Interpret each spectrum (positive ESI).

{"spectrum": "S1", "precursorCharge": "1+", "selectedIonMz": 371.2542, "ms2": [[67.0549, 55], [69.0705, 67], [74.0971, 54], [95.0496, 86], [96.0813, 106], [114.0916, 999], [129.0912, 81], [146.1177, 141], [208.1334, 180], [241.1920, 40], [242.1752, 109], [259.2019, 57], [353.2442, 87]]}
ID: Likely formula C19H34N2O5 ([M+H]+, ion C19H35N2O5+). Class: Fatty Acyls. RT = 4.8 min.
Fragment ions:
  353.2442: C19H33N2O4+
  259.2019: C13H27N2O3+
  242.1752: C13H24NO3+
  241.1920: C13H25N2O2+
  208.1334: C12H18NO2+
  146.1177: C7H16NO2+
  129.0912: C7H13O2+
  114.0916: C6H12NO+
  96.0813: C6H10N+
  95.0496: C6H7O+
  74.0971: C4H12N+
  69.0705: C5H9+
  67.0549: C5H7+

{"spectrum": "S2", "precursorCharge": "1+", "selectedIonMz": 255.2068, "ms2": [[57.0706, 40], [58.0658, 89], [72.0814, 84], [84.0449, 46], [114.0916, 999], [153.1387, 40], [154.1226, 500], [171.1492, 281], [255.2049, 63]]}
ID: Composition C14H27N2O2+; not identified further. RT = 4.8 min.
Fragment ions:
  255.2049: C14H27N2O2+ (precursor)
  171.1492: C9H19N2O+
  154.1226: C9H16NO+
  153.1387: C9H17N2+
  114.0916: C6H12NO+
  84.0449: C4H6NO+
  72.0814: C4H10N+
  58.0658: C3H8N+
  57.0706: C4H9+

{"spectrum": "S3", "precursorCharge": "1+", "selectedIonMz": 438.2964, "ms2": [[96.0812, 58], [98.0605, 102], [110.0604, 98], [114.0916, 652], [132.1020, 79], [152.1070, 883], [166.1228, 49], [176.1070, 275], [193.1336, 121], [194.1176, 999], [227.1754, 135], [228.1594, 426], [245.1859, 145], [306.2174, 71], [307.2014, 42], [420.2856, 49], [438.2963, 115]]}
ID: Composition C23H40N3O5+; not identified further. RT = 4.9 min.
Fragment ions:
  438.2963: C23H40N3O5+ (precursor)
  245.1859: C12H25N2O3+
  228.1594: C12H22NO3+
  227.1754: C12H23N2O2+
  194.1176: C11H16NO2+
  193.1336: C11H17N2O+
  176.1070: C11H14NO+
  166.1228: C10H16NO+
  152.1070: C9H14NO+
  132.1020: C6H14NO2+
  114.0916: C6H12NO+
  110.0604: C6H8NO+
  98.0605: C5H8NO+
  96.0812: C6H10N+

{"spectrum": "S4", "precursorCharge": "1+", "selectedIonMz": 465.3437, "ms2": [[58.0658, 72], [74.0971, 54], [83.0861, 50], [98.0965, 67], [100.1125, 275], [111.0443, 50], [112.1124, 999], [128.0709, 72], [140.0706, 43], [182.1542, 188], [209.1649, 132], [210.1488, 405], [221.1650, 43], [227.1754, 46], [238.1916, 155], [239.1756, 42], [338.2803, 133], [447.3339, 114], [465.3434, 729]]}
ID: Composition C25H45N4O4+; not identified further. RT = 4.9 min.
Fragment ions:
  465.3434: C25H45N4O4+ (precursor)
  447.3339: C25H43N4O3+
  338.2803: C19H36N3O2+
  239.1756: C13H23N2O2+
  238.1916: C13H24N3O+
  227.1754: C12H23N2O2+
  221.1650: C13H21N2O+
  210.1488: C12H20NO2+
  209.1649: C12H21N2O+
  182.1542: C11H20NO+
  140.0706: C7H10NO2+
  128.0709: C6H10NO2+
  112.1124: C7H14N+
  111.0443: C6H7O2+
  100.1125: C6H14N+
  98.0965: C6H12N+
  83.0861: C6H11+
  74.0971: C4H12N+
  58.0658: C3H8N+

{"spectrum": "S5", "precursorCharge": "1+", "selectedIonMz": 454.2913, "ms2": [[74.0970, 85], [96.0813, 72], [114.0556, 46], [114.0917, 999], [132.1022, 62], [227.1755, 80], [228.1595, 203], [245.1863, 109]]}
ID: Best ion formula, uncertain: C23H40N3O6+. RT = 4.9 min.
Fragment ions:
  245.1863: C12H25N2O3+
  228.1595: C12H22NO3+
  227.1755: C12H23N2O2+
  132.1022: C6H14NO2+
  114.0917: C6H12NO+
  114.0556: C5H8NO2+
  96.0813: C6H10N+
  74.0970: C4H12N+

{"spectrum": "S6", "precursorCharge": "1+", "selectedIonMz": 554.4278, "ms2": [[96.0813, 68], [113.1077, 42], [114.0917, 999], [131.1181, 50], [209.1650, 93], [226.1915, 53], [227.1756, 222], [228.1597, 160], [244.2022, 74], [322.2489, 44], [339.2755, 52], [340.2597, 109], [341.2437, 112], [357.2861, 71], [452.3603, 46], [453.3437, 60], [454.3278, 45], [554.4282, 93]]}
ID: Likely formula C29H55N5O5 ([M+H]+, ion C29H56N5O5+). RT = 5.0 min.
Fragment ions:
  554.4282: C29H56N5O5+ (precursor)
  454.3278: C24H44N3O5+
  453.3437: C24H45N4O4+
  452.3603: C24H46N5O3+
  357.2861: C18H37N4O3+
  341.2437: C18H33N2O4+
  340.2597: C18H34N3O3+
  339.2755: C18H35N4O2+
  322.2489: C18H32N3O2+
  244.2022: C12H26N3O2+
  228.1597: C12H22NO3+
  227.1756: C12H23N2O2+
  226.1915: C12H24N3O+
  209.1650: C12H21N2O+
  131.1181: C6H15N2O+
  114.0917: C6H12NO+
  113.1077: C6H13N2+
  96.0813: C6H10N+

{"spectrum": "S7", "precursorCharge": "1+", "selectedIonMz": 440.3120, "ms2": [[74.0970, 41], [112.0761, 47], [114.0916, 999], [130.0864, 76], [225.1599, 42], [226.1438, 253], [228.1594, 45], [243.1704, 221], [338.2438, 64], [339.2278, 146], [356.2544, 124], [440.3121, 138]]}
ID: Composition C23H42N3O5+; not identified further. RT = 5.0 min.
Fragment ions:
  440.3121: C23H42N3O5+ (precursor)
  356.2544: C18H34N3O4+
  339.2278: C18H31N2O4+
  338.2438: C18H32N3O3+
  243.1704: C12H23N2O3+
  228.1594: C12H22NO3+
  226.1438: C12H20NO3+
  225.1599: C12H21N2O2+
  130.0864: C6H12NO2+
  114.0916: C6H12NO+
  112.0761: C6H10NO+
  74.0970: C4H12N+

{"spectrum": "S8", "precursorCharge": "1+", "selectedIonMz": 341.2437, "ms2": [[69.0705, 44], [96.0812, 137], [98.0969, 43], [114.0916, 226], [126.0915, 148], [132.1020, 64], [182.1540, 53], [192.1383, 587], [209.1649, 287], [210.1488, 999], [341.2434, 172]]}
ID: Composition C18H33N2O4+; not identified further. RT = 5.0 min.
Fragment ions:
  341.2434: C18H33N2O4+ (precursor)
  210.1488: C12H20NO2+
  209.1649: C12H21N2O+
  192.1383: C12H18NO+
  182.1540: C11H20NO+
  132.1020: C6H14NO2+
  126.0915: C7H12NO+
  114.0916: C6H12NO+
  98.0969: C6H12N+
  96.0812: C6H10N+
  69.0705: C5H9+

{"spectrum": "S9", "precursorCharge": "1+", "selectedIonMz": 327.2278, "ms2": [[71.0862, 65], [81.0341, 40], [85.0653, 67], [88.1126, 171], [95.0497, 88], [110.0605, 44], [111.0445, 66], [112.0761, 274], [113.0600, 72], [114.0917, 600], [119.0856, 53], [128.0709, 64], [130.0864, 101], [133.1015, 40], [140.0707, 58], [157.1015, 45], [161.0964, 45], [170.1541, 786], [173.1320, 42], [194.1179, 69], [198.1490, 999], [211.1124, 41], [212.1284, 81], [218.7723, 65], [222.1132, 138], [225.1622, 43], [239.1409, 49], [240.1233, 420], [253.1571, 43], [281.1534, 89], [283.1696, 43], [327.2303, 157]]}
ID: Best ion formula, uncertain: C17H31N2O4+. RT = 5.1 min.
Fragment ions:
  327.2303: C17H31N2O4+ (precursor)
  240.1233: C12H18NO4+
  212.1284: C11H18NO3+
  198.1490: C11H20NO2+
  194.1179: C11H16NO2+
  173.1320: C13H17+
  170.1541: C10H20NO+
  161.0964: C11H13O+
  157.1015: C12H13+
  140.0707: C7H10NO2+
  133.1015: C10H13+
  130.0864: C6H12NO2+
  128.0709: C6H10NO2+
  119.0856: C9H11+
  114.0917: C6H12NO+
  113.0600: C6H9O2+
  112.0761: C6H10NO+
  111.0445: C6H7O2+
  110.0605: C6H8NO+
  95.0497: C6H7O+
  88.1126: C5H14N+
  85.0653: C5H9O+
  81.0341: C5H5O+
  71.0862: C5H11+

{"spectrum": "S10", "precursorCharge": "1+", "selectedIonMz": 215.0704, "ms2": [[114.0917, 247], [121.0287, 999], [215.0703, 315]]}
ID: Likely formula C13H10O3 ([M+H]+, ion C13H11O3+). RT = 5.1 min.
Possible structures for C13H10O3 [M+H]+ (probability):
  Phenyl salicylate, O=C(Oc1ccccc1)c1ccccc1O, p=15%
  4,4'-Dihydroxybenzophenone, O=C(c1ccc(O)cc1)c1ccc(O)cc1, p=5%
  not listed, p=80%
Fragment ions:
  215.0703: C13H11O3+ (precursor)
  121.0287: C7H5O2+

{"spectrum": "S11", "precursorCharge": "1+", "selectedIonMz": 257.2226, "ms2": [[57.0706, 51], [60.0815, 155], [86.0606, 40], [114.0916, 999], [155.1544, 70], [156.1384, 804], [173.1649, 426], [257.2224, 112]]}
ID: Composition C14H29N2O2+; not identified further. RT = 5.1 min.
Fragment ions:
  257.2224: C14H29N2O2+ (precursor)
  173.1649: C9H21N2O+
  156.1384: C9H18NO+
  155.1544: C9H19N2+
  114.0916: C6H12NO+
  86.0606: C4H8NO+
  60.0815: C3H10N+
  57.0706: C4H9+

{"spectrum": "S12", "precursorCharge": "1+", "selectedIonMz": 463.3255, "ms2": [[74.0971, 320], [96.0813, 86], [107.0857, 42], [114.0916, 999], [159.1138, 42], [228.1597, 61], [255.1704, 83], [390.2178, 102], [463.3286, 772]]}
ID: Likely formula C23H44N4O4 ([M+Na]+, ion C23H44N4NaO4+). This ion alone may not settle the call. RT = 5.2 min.
Fragment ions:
  463.3286: C23H44N4NaO4+ (precursor)
  255.1704: C13H23N2O3+
  228.1597: C12H22NO3+
  159.1138: C7H15N2O2+
  114.0916: C6H12NO+
  107.0857: C8H11+
  96.0813: C6H10N+
  74.0971: C4H12N+

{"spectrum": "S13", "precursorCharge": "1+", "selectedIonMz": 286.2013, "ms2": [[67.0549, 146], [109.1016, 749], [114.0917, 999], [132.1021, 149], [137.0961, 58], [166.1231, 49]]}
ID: Composition C15H28NO4+; not identified further. RT = 5.3 min.
Fragment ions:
  166.1231: C10H16NO+
  137.0961: C9H13O+
  132.1021: C6H14NO2+
  114.0917: C6H12NO+
  109.1016: C8H13+
  67.0549: C5H7+

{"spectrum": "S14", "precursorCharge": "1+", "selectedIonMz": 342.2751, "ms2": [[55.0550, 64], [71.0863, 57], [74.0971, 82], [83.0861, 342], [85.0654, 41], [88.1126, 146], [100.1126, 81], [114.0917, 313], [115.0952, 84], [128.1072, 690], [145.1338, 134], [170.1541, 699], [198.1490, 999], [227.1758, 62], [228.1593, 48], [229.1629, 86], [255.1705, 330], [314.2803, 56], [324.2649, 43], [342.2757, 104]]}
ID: Likely formula C18H35N3O3 ([M+H]+, ion C18H36N3O3+). RT = 5.3 min.
Fragment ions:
  342.2757: C18H36N3O3+ (precursor)
  324.2649: C18H34N3O2+
  314.2803: C17H36N3O2+
  255.1705: C13H23N2O3+
  228.1593: C12H22NO3+
  227.1758: C12H23N2O2+
  198.1490: C11H20NO2+
  170.1541: C10H20NO+
  145.1338: C7H17N2O+
  128.1072: C7H14NO+
  114.0917: C6H12NO+
  100.1126: C6H14N+
  88.1126: C5H14N+
  85.0654: C5H9O+
  83.0861: C6H11+
  74.0971: C4H12N+
  71.0863: C5H11+
  55.0550: C4H7+

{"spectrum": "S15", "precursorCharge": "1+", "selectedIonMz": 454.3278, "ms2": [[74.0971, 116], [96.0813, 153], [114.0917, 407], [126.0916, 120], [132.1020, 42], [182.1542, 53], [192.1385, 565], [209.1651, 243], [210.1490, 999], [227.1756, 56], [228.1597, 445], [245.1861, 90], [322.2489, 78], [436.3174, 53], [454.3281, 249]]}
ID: Composition C24H44N3O5+; not identified further. RT = 5.4 min.
Fragment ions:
  454.3281: C24H44N3O5+ (precursor)
  436.3174: C24H42N3O4+
  322.2489: C18H32N3O2+
  245.1861: C12H25N2O3+
  228.1597: C12H22NO3+
  227.1756: C12H23N2O2+
  210.1490: C12H20NO2+
  209.1651: C12H21N2O+
  192.1385: C12H18NO+
  182.1542: C11H20NO+
  132.1020: C6H14NO2+
  126.0916: C7H12NO+
  114.0917: C6H12NO+
  96.0813: C6H10N+
  74.0971: C4H12N+

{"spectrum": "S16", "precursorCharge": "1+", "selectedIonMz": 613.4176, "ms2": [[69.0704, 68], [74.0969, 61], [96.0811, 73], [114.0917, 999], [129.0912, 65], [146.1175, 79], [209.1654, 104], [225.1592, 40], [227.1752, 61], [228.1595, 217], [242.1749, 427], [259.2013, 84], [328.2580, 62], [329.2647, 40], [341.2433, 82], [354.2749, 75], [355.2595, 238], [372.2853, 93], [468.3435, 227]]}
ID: Likely formula C31H56N4O8 ([M+H]+, ion C31H57N4O8+). Class: Fatty Acyls. RT = 5.4 min.
Fragment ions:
  468.3435: C25H46N3O5+
  355.2595: C19H35N2O4+
  228.1595: C12H22NO3+
  227.1752: C12H23N2O2+
  209.1654: C12H21N2O+
  146.1175: C7H16NO2+
  129.0912: C7H13O2+
  114.0917: C6H12NO+
  96.0811: C6H10N+
  74.0969: C4H12N+
  69.0704: C5H9+

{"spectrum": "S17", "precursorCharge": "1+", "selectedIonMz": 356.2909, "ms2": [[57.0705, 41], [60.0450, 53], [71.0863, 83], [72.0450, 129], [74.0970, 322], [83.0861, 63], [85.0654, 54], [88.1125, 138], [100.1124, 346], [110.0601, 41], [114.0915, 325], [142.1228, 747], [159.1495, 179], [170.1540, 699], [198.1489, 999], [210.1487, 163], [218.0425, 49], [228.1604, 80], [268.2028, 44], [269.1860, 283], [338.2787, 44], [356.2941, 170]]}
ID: Likely formula C19H37N3O3 ([M+H]+, ion C19H38N3O3+). RT = 5.4 min.
Fragment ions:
  356.2941: C19H38N3O3+ (precursor)
  269.1860: C14H25N2O3+
  268.2028: C14H26N3O2+
  228.1604: C12H22NO3+
  210.1487: C12H20NO2+
  198.1489: C11H20NO2+
  170.1540: C10H20NO+
  159.1495: C8H19N2O+
  142.1228: C8H16NO+
  114.0915: C6H12NO+
  110.0601: C6H8NO+
  100.1124: C6H14N+
  88.1125: C5H14N+
  85.0654: C5H9O+
  83.0861: C6H11+
  74.0970: C4H12N+
  72.0450: C3H6NO+
  71.0863: C5H11+
  60.0450: C2H6NO+
  57.0705: C4H9+

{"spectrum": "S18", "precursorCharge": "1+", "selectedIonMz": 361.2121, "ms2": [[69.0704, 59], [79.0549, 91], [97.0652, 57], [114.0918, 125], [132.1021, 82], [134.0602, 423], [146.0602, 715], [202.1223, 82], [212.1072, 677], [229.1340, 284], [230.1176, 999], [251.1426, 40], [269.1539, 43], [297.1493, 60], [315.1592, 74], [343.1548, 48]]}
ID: Likely formula C20H28N2O4 ([M+H]+, ion C20H29N2O4+). RT = 5.5 min.
Fragment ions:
  315.1592: C19H23O4+
  297.1493: C19H21O3+
  269.1539: C18H21O2+
  230.1176: C14H16NO2+
  229.1340: C14H17N2O+
  212.1072: C14H14NO+
  202.1223: C13H16NO+
  146.0602: C9H8NO+
  134.0602: C8H8NO+
  132.1021: C6H14NO2+
  114.0918: C6H12NO+
  97.0652: C6H9O+
  79.0549: C6H7+
  69.0704: C5H9+

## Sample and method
Source given for the study: environmental samples
Instrument: Q Exactive HF
Preparation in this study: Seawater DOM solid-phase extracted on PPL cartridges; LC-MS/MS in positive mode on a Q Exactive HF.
Sample metadata: setting: incubation experiment E2; extract: PPL solid-phase extraction; method: LC-MS/MS positive mode, Q Exactive HF; material: seawater dissolved organic matter
Data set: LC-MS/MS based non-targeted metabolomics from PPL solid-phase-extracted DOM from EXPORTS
